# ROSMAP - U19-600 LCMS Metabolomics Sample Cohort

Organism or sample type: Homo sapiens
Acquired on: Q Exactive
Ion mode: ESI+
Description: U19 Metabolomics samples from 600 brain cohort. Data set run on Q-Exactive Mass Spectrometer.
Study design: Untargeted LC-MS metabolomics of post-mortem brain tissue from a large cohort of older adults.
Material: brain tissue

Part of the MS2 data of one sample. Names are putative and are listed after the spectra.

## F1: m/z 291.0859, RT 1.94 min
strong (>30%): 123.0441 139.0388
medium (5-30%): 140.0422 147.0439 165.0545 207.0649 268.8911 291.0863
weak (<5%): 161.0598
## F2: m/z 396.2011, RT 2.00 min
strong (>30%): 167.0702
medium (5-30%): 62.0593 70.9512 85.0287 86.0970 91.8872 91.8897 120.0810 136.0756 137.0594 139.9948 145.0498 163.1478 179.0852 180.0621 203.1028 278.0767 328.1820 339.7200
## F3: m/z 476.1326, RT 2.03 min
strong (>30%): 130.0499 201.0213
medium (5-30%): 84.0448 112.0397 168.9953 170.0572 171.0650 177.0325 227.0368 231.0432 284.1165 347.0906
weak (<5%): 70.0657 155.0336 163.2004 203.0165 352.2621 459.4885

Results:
F1 (291.0859): Neutral formula C15H14O6 ([M+H]+); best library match epicatechin, SMILES Oc1cc(O)c2c(c1)OC(c1ccc(O)c(O)c1)C(O)C2. Alternative with the same formula: 3`,4,4`,5,7-Pentahydroxyflavan (Oc1cc(O)c2c(c1)OC(c1ccc(O)c(O)c1)CC2O). Belongs to Flavonoids.
Peak formulas, by exact mass: 291.0863: precursor | 207.0649: C11H11O4+ | 165.0545: C9H9O3+ | 161.0598: C10H9O2+ | 147.0439: C9H7O2+ | 139.0388: C7H7O3+ | 123.0441: C7H7O2+
F2 (396.2011): Ion formula C20H30NO7+; adduct and structure open.
Peak formulas, by exact mass: 179.0852: C14H11+ | 167.0702: C9H11O3+ | 163.1478: C12H19+ | 145.0498: C6H9O4+ | 137.0594: C8H9O2+ | 136.0756: C8H10NO+ | 120.0810: C8H10N+ | 86.0970: C5H12N+ | 85.0287: C4H5O2+ | 62.0593: C2H8NO+
F3 (476.1326): C18H26N3O10S+; most likely C18H25N3O10S as [M+H]+. No structure assigned. Class: Carboxylic acids and derivatives.
Peak formulas, by exact mass: 347.0906: C13H19N2O7S+ | 284.1165: C10H22NO6S+ | 227.0368: C10H11O4S+ | 203.0165: C11H7O2S+ | 201.0213: C8H9O4S+ | 171.0650: C8H11O4+ | 170.0572: C8H10O4+• | 168.9953: C7H5O3S+ | 155.0336: C7H7O4+ | 130.0499: C5H8NO3+ | 112.0397: C5H6NO2+ | 84.0448: C4H6NO+ | 70.0657: C4H8N+
